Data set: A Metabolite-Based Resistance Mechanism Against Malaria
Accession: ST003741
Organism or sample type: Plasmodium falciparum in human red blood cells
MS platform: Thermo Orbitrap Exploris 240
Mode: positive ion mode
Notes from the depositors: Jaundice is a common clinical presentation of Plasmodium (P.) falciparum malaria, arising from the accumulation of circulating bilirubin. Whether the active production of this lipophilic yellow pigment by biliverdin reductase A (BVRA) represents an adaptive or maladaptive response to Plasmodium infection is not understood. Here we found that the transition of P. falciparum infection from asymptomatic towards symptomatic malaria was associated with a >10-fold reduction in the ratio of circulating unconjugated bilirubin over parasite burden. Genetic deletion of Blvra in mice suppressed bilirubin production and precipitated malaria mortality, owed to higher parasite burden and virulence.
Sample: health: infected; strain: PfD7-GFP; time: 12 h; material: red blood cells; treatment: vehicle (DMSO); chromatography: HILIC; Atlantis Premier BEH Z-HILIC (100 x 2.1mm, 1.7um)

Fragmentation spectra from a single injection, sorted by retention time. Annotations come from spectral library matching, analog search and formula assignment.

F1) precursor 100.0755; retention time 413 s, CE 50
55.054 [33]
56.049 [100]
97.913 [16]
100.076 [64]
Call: Assigned ions: 56.049 C3H6N+, 55.054 C4H7+. Ion formula C5H10NO+; adduct and structure open.

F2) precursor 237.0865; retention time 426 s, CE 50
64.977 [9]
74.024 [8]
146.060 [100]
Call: Main product ions: 146.060 C9H8NO+, 74.024 C2H4NO2+. Ion formula C11H13N2O4+; adduct and structure open.
Ranked candidates for C11H12N2O4 [M+H]+: 0.15 Formylkynurenine, NC(CC(=O)c1ccccc1NC=O)C(=O)O; 0.06 2-amino-3-[(3S)-3-hydroperoxyindol-3-yl]propanoic acid, NC(CC1(OO)C=Nc2ccccc21)C(=O)O; 0.04 3-(3-hydroxy-2-oxo-2,3-dihydro-1H-indol-3-yl)-alanine, NC(CC1(O)C(=O)Nc2ccccc21)C(=O)O; 0.75 other

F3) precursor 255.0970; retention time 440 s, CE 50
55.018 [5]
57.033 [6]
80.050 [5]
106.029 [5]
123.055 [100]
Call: Peaks explained: 123.055 C6H7N2O+, 80.050 C5H6N+, 57.033 C3H5O+, 55.018 C3H3O+. Ion formula C11H15N2O5+; adduct and structure open.

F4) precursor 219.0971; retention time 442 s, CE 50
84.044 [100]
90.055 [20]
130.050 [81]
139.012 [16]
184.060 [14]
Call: Main product ions: 184.060 C8H10NO4+, 130.050 C5H8NO3+, 90.055 C3H8NO2+, 84.044 C4H6NO+. C8H15N2O5+; most likely C8H14N2O5 as [M+H]+. No structure assigned. Class: Carboxylic acids and derivatives.
Ranked candidates for C8H14N2O5 [M+H]+: 0.29 CC(NC(=O)CCC(N)C(=O)O)C(=O)O; 0.12 Alanine glutamate, CC(N)C(=O)NC(CCC(=O)O)C(=O)O; 0.59 other

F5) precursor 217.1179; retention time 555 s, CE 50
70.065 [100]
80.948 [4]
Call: Ion formula C9H17N2O4+; adduct and structure open. Class: Carboxylic acids and derivatives.
Ranked candidates for C9H16N2O4 [M+H]+: 0.11 2,5-Bis(acetylamino)pentanoic acid, CC(=O)NCCCC(NC(C)=O)C(=O)O; 0.89 other

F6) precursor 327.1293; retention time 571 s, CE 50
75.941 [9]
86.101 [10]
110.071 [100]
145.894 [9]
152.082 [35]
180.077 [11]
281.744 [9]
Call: Fragments: 152.082 C7H10N3O+, 110.071 C5H8N3+. C13H19N4O6+; most likely C13H18N4O6 as [M+H]+. No structure assigned.
Ranked candidates for C13H18N4O6 [M+H]+: 0.14 CC(=O)NC(Cc1cnc[nH]1)C(=O)NC(CCC(=O)O)C(=O)O (in silico); 0.86 other

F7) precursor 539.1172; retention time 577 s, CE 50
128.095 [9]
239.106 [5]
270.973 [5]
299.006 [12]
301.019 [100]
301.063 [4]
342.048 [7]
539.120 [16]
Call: No confident match or formula.

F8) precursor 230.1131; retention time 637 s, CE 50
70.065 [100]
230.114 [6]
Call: Ion formula C9H16N3O4+; adduct and structure open.
Ranked candidates for C9H15N3O4 [M+H]+: 0.19 Pro-Gly-Gly, O=C(O)CNC(=O)CNC(=O)C1CCCN1; 0.81 other

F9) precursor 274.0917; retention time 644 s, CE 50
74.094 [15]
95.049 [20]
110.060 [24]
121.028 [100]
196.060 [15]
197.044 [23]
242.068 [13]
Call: Main product ions: 121.028 C7H5O2+, 110.060 C6H8NO+. Ion formula C11H16NO7+; adduct and structure open.
Ranked candidates for C11H17NO8 [M+H-H2O]+: 0.30 5-N-Acetyl-2-deoxy-2,3-didehydro-neuraminic acid, CC(=O)NC1C(O)C=C(C(=O)O)OC1C(O)C(O)CO; 0.70 other

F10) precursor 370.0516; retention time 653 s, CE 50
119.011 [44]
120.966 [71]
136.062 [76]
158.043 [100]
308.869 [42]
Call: Ion formula C10H14N5NaO7P+; adduct and structure open.

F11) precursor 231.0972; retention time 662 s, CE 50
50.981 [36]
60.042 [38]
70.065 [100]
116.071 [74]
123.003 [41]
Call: Peaks explained: 116.071 C5H10NO2+, 70.065 C4H8N+. Ion formula C9H15N2O5+; adduct and structure open. Class: Carboxylic acids and derivatives.
Ranked candidates for C9H14N2O5 [M+H]+: 0.18 Aspartyl-proline, NC(CC(=O)O)C(=O)N1CCCC1C(=O)O; 0.82 other

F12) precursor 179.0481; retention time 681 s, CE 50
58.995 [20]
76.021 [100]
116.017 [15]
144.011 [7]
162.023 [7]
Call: Peaks explained: 116.017 C4H6NOS+, 76.021 C2H6NS+, 58.995 C2H3S+. [M+H]+ of Cys-gly (C5H10N2O3S); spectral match. C(=O)(O)CN=C(O)C(N)CS A positional isomer or stereoisomer could give the same spectrum.

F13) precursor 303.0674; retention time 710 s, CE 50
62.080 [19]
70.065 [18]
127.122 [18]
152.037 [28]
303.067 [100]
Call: Assigned ions: 152.037 C4H10NO3S+, 70.065 C4H8N+. Ion formula C8H19N2O6S2+; adduct and structure open. Class: Diazinanes.

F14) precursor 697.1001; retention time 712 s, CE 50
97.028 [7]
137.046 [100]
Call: Peaks explained: 137.046 C5H5N4O+, 97.028 C5H5O2+. Ion formula C20H27N8O16P2+; adduct and structure open. Class: Purine nucleotides.
Ranked candidates for C10H13N4O8P [2M+H]+: 0.30 Inosine-5'-monophosphate, O=c1nc[nH]c2c1ncn2C1OC(COP(=O)(O)O)C(O)C1O; 0.70 other

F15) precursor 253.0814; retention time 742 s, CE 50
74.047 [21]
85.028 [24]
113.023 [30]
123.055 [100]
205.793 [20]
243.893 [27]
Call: Main product ions: 123.055 C6H7N2O+, 113.023 C5H5O3+, 85.028 C4H5O2+. Ion formula C11H13N2O5+; adduct and structure open.

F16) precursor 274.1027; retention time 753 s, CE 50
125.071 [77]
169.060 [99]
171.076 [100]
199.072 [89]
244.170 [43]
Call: Main product ions: 171.076 C7H11N2O3+, 169.060 C7H9N2O3+. C10H16N3O6+; most likely C10H15N3O6 as [M+H]+. No structure assigned.

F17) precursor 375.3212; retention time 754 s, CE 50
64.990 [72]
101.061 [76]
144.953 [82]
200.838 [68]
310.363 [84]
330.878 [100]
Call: Unassigned.

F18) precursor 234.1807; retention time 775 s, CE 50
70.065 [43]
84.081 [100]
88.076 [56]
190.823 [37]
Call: Fragments: 88.076 C4H10NO+, 84.081 C5H10N+. Ion formula C10H24N3O3+; adduct and structure open.
Ranked candidates for C10H23N3O3 [M+H]+: 0.44 Hypusine, NCCC(O)CNCCCCC(N)C(=O)O; 0.56 other

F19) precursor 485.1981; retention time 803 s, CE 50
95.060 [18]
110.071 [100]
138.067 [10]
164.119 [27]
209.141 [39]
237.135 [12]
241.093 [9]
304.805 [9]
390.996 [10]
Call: Fragment formulas: 164.119 C9H14N3+, 110.071 C5H8N3+, 95.060 C5H7N2+. C19H29N6O9+; most likely C19H28N6O9 as [M+H]+. No structure assigned.
Ranked candidates for C19H28N6O9 [M+H]+: 0.14 CC(C)C(NC(=O)C(N)Cc1cnc[nH]1)C(=O)NC(CC(=O)O)C(=O)NC(CC(=O)O)C(=O)O (in silico); 0.86 other

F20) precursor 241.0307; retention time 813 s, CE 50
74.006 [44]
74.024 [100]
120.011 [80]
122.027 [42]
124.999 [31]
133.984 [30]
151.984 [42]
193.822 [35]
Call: Fragments: 151.984 C3H6NO2S2+, 122.027 C3H8NO2S+, 120.011 C3H6NO2S+, 74.024 C2H4NO2+, 74.006 C2H4NS+. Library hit: Cystine; C6H12N2O4S2; [M+H]+; NC(CSSCC(N)C(=O)O)C(=O)O.

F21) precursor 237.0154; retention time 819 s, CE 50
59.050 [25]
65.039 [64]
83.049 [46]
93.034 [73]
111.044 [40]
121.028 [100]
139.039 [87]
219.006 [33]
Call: C7H10O7P+; most likely C7H9O7P as [M+H]+. No structure assigned.

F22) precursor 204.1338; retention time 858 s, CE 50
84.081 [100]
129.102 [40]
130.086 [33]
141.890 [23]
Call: Main product ions: 130.086 C6H12NO2+, 129.102 C6H13N2O+, 84.081 C5H10N+. C8H18N3O3+; most likely C8H17N3O3 as [M+H]+. No structure assigned.
Ranked candidates for C8H17N3O3 [M+H]+: 0.51 GK dipeptide, NCCCCC(NC(=O)CN)C(=O)O; 0.10 lysylglycine, NCCCCC(N)C(=O)NCC(=O)O; 0.39 other

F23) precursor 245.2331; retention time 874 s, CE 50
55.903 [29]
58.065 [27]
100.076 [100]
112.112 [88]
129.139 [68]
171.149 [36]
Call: Fragment formulas: 171.149 C9H19N2O+, 129.139 C7H17N2+, 112.112 C7H14N+, 100.076 C5H10NO+, 58.065 C3H8N+. Neutral formula C12H28N4O ([M+H]+); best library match N1-acetylspermine, SMILES CC(=O)NCCCNCCCCNCCCN.

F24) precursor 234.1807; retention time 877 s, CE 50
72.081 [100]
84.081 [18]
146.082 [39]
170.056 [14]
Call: Ion formula C10H24N3O3+; adduct and structure open.
